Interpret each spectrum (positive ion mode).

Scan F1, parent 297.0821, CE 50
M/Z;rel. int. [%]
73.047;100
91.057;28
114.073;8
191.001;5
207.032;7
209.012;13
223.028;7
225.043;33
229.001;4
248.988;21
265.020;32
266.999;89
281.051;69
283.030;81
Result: No confident match or formula. RT 42 s.

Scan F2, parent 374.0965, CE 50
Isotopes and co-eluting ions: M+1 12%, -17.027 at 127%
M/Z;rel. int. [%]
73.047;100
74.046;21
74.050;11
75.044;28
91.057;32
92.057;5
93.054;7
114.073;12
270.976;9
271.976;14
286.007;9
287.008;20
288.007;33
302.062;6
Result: No annotation. RT 42 s.

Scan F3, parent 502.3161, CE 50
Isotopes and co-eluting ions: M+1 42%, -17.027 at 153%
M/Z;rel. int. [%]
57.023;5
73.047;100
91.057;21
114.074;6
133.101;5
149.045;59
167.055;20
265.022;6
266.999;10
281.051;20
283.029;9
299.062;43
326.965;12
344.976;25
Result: Not annotated. RT 43 s.

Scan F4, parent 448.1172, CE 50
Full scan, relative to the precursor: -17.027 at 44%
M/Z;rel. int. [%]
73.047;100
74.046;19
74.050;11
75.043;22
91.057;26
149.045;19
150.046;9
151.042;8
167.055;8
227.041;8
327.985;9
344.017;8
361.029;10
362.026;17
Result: Unassigned. RT 43 s.

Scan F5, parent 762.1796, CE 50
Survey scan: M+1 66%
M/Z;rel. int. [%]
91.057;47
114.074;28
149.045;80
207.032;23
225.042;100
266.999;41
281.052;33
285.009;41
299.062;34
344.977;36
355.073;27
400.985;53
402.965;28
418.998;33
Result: Unassigned. RT 43 s.

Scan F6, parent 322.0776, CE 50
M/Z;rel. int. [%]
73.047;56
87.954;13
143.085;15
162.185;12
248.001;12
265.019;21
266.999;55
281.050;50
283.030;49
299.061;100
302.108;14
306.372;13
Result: No confident match or formula. RT 43 s.

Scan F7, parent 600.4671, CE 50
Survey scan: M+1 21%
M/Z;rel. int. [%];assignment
70.065;15;
71.085;31;C5H11+
73.065;10;C4H9O+
85.101;15;C6H13+
87.044;11;C4H7O2+
89.060;100;C4H9O2+
101.060;8;C5H9O2+
116.071;13;
117.091;4;
130.088;4;
133.086;25;C6H13O3+
161.922;3;
177.112;7;C8H17O4+
594.994;3;
Result: Ion formula C30H66NO10+; adduct and structure open. Likely class: Organooxygen compounds. RT 44 s.

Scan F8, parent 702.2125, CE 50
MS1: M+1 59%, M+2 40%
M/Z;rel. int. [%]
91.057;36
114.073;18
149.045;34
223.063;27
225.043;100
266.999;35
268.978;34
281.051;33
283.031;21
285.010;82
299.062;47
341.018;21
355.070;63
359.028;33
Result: Unknown. RT 44 s.

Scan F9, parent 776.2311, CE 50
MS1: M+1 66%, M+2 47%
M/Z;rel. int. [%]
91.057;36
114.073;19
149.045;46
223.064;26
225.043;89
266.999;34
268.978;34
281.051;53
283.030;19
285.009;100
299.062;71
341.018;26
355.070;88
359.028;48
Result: No confident match or formula. RT 44 s.

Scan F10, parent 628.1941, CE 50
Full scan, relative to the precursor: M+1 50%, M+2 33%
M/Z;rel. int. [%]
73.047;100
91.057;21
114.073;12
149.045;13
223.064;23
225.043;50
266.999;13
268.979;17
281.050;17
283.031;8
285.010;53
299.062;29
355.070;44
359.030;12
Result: No confident match or formula. RT 46 s.

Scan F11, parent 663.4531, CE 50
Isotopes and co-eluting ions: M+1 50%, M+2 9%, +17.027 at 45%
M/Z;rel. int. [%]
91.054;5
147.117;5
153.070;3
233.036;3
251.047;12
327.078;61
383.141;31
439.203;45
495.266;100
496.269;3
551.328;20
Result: Unassigned. RT 46 s.

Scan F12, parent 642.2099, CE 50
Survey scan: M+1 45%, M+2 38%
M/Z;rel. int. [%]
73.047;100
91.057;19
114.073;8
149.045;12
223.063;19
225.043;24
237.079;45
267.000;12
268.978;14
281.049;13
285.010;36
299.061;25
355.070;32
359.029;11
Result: Not annotated. RT 47 s.

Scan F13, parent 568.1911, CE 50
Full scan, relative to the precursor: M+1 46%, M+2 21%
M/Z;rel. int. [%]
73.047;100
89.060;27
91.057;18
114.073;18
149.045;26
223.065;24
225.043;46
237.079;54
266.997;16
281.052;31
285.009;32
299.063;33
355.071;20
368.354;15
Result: No annotation. RT 47 s.

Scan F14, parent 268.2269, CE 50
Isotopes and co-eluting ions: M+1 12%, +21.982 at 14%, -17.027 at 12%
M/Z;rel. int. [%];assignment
55.018;100;C3H3O+
55.054;92;C4H7+
57.070;53;C4H9+
67.054;85;C5H7+
69.070;56;C5H9+
71.085;39;C5H11+
79.054;40;C6H7+
81.070;69;C6H9+
93.070;45;C7H9+
95.085;50;C7H11+
97.101;29;C7H13+
107.086;38;C8H11+
125.096;46;C8H13O+
136.062;64;
Result: Ion formula C16H30NO2+; adduct and structure open. RT 47 s.

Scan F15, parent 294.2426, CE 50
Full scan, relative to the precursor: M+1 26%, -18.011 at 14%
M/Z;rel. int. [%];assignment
55.054;66;C4H7+
57.070;80;C4H9+
67.054;100;C5H7+
69.070;34;C5H9+
79.054;52;C6H7+
81.070;66;C6H9+
83.086;34;C6H11+
91.054;48;C7H7+
93.070;56;C7H9+
95.086;45;C7H11+
105.070;36;C8H9+
107.086;36;C8H11+
165.128;36;C11H17O+
179.143;41;C12H19O+
Result: Ion formula C18H32NO2+; adduct and structure open. RT 47 s.

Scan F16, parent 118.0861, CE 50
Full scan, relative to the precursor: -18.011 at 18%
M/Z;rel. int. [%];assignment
55.054;19;C4H7+ (loss of CH5NO2)
70.065;6;C4H8N+ (loss of CH4O2)
72.081;100;C4H10N+ (loss of CH2O2)
77.038;2;
118.087;5;precursor
Result: Ion formula C5H12NO2+; adduct and structure open. Likely class: Carboxylic acids and derivatives. RT 47 s.

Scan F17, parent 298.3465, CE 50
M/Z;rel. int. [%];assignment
55.054;7;C4H7+
57.070;19;C4H9+
67.054;5;
69.070;8;C5H9+
71.085;9;C5H11+
73.047;8;
74.096;25;C4H12N+
81.070;8;
83.085;5;C6H11+
95.086;7;
268.000;8;
282.052;6;
284.030;8;
298.347;100;precursor
Result: Ion formula C20H44N+; adduct and structure open. RT 48 s.
Structure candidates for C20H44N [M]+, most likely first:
  15% Ethyl-hexadecyl-dimethylammonium, CCCCCCCCCCCCCCCC[N+](C)(C)CC
  85% something else

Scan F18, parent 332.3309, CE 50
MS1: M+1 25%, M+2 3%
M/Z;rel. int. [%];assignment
58.065;40;C3H8N+
91.054;100;C7H7+
240.269;24;C16H34N+ (loss of C7H8)
332.331;38;precursor
Result: [M]+ of C23H42N: Benzyl-dimethyl-tetradecylammonium, CCCCCCCCCCCCCC[N+](C)(C)Cc1ccccc1, or an isomer much like it. RT 48 s.
Structure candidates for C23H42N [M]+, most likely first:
  97% Benzyl-dimethyl-tetradecylammonium, CCCCCCCCCCCCCC[N+](C)(C)Cc1ccccc1
  3% something else

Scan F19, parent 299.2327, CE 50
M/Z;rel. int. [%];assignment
55.054;19;C4H7+
57.070;35;C4H9+
69.070;27;C5H9+
72.081;22;C4H10N+
73.047;33;
74.096;36;C4H12N+
84.081;32;C5H10N+
86.096;18;C5H12N+
140.143;100;C9H18N+
154.159;55;C10H20N+
186.149;24;C10H20NO2+
200.164;47;C11H22NO2+ (loss of C5H9NO)
268.997;32;
285.028;24;
Result: Ion formula C16H31N2O3+; adduct and structure open. RT 48 s.

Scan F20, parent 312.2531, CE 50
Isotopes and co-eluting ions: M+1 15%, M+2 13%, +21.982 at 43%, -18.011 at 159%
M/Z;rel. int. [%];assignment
55.054;59;C4H7+
57.070;100;C4H9+
60.081;100;
67.054;82;C5H7+
74.096;40;
79.054;32;C6H7+
81.070;74;C6H9+
83.085;28;C6H11+
91.054;26;C7H7+
95.086;53;C7H11+
107.086;27;C8H11+
221.119;29;
239.237;34;C16H31O+ (loss of C2H3NO2)
295.226;28;C18H31O3+ (loss of NH3)
Result: Ion formula C18H34NO3+; adduct and structure open. RT 49 s.

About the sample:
Acquired on: Thermo Orbitrap Exploris 240
Run type: pooled QC
Run details: material: Bacterial cells
Data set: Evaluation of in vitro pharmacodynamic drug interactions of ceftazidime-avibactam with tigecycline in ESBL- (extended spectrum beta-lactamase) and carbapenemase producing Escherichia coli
